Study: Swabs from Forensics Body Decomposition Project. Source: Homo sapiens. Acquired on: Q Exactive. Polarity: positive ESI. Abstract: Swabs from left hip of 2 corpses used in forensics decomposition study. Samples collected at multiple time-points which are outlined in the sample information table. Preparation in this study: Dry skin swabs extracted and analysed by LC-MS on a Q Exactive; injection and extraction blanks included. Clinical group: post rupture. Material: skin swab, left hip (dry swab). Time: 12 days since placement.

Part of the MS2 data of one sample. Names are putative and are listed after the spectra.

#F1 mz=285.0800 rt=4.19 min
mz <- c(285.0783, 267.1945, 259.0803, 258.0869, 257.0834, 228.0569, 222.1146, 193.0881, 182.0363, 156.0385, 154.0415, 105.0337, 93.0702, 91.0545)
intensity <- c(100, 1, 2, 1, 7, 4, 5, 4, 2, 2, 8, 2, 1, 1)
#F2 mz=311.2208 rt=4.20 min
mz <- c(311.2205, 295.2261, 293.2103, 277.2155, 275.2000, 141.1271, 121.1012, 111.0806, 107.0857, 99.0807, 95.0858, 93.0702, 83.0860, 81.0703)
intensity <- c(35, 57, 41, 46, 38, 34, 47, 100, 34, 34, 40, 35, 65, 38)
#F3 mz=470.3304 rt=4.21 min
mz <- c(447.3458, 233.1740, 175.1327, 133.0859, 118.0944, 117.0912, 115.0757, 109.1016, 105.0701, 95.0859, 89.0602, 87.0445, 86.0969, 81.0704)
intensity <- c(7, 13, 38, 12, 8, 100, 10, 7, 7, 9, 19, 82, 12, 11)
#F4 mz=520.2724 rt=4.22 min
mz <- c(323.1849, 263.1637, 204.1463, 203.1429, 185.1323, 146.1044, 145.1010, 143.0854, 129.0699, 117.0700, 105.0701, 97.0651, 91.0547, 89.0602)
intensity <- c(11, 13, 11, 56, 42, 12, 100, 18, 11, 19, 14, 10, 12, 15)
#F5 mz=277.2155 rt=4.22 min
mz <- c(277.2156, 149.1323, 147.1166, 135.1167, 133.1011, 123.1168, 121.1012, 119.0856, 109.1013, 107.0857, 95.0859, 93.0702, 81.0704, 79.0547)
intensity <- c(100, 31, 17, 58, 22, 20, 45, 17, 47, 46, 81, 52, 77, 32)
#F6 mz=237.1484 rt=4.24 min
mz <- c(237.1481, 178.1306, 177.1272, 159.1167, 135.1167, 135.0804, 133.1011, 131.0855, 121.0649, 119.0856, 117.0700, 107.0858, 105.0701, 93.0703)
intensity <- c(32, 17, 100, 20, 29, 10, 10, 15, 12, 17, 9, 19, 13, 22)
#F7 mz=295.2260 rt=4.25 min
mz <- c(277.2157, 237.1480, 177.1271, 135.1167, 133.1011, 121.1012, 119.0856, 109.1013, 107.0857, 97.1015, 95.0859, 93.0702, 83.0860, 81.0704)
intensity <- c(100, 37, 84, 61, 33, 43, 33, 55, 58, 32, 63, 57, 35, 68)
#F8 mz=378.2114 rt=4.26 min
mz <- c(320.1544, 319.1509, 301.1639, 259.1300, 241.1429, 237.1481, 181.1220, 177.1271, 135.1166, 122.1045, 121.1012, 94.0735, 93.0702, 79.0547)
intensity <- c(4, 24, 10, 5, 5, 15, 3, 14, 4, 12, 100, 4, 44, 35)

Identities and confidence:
F1 (285.0800): Ion C16H14ClN2O+, likely [M+H]+ of C16H13ClN2O; structure open. Confidence 0.75.
Fragment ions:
91.0545 C7H7+
93.0702 C7H9+
105.0337 C7H5O+
154.0415 C8H9ClN+
182.0363 C9H9ClNO+
193.0881 C14H11N+•
222.1146 C15H14N2+•
228.0569 C14H11ClN+ loss of C2H3NO
257.0834 C15H14ClN2+ loss of CO
285.0783 precursor
F2 (311.2208): Ion formula C18H31O4+; adduct and structure open. Class: Fatty Acyls. Confidence 1.00.
Fragment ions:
81.0703 C6H9+
83.0860 C6H11+
93.0702 C7H9+
95.0858 C7H11+
99.0807 C6H11O+
107.0857 C8H11+
111.0806 C7H11O+
141.1271 C9H17O+
275.2000 C18H27O2+ loss of 2 H2O
293.2103 C18H29O3+ loss of H2O
311.2205 precursor
F3 (470.3304): Ion C22H48NO9+, likely [M+NH4]+ of C22H44O9; structure open. Confidence 0.93.
Fragment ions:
81.0704 C6H9+
87.0445 C4H7O2+
89.0602 C4H9O2+
95.0859 C7H11+
105.0701 C8H9+
109.1016 C8H13+
115.0757 C6H11O2+
117.0912 C6H13O2+
175.1327 C9H19O3+
233.1740 C12H25O4+
F4 (520.2724): Ion C24H42NO11+, likely [M+NH4]+ of C24H38O11; structure open.
Fragment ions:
89.0602 C4H9O2+
91.0547 C7H7+
97.0651 C6H9O+
105.0701 C8H9+
117.0700 C9H9+
129.0699 C10H9+
143.0854 C11H11+
145.1010 C11H13+
185.1323 C14H17+
203.1429 C14H19O+
263.1637 C16H23O3+
323.1849 C18H27O5+
F5 (277.2155): Ion formula C18H29O2+; adduct and structure open. Confidence 1.00. Co-elutes with F2, which gives this ion as a fragment: possibly formed in the source.
Fragment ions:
79.0547 C6H7+
81.0704 C6H9+
93.0702 C7H9+
95.0859 C7H11+
107.0857 C8H11+
109.1013 C8H13+
119.0856 C9H11+
123.1168 C9H15+
135.1167 C10H15+
147.1166 C11H15+
149.1323 C11H17+
277.2156 precursor
F6 (237.1484): Ion formula C14H21O3+; adduct and structure open.
Fragment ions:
93.0703 C7H9+
105.0701 C8H9+
107.0858 C8H11+
117.0700 C9H9+
119.0856 C9H11+
121.0649 C8H9O+
131.0855 C10H11+
135.0804 C9H11O+
135.1167 C10H15+
159.1167 C12H15+ loss of C2H6O3
177.1272 C12H17O+ loss of C2H4O2
237.1481 precursor
F7 (295.2260): Ion formula C18H31O3+; adduct and structure open. Confidence 1.00.
Fragment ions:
81.0704 C6H9+
83.0860 C6H11+
93.0702 C7H9+
95.0859 C7H11+
97.1015 C7H13+
107.0857 C8H11+
109.1013 C8H13+
119.0856 C9H11+
135.1167 C10H15+
177.1271 C12H17O+
237.1480 C14H21O3+ loss of C4H10
277.2157 C18H29O2+ loss of H2O
F8 (378.2114): Ion C17H32NO8+, likely [M+NH4]+ of C17H28O8; structure open. Class: Carboxylic acids and derivatives.
Ranked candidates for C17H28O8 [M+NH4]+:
0.21 4,6,8-triacetyloxynonan-2-yl acetate, CC(=O)OC(C)CC(CC(CC(C)OC(C)=O)OC(C)=O)OC(C)=O
0.14 [5-acetyloxy-3,3-bis(2-acetyloxyethyl)pentyl] acetate, CC(=O)OCCC(CCOC(C)=O)(CCOC(C)=O)CCOC(C)=O
0.06 [(2R,3R,4R,5S)-3,4,5-triacetyloxynonan-2-yl] acetate, CCCCC(OC(C)=O)C(OC(C)=O)C(OC(C)=O)C(C)OC(C)=O
0.59 not listed
Fragment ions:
79.0547 C6H7+
93.0702 C7H9+
177.1271 C12H17O+
237.1481 C14H21O3+
241.1429 C13H21O4+
301.1639 C15H25O6+ loss of C2H7NO2
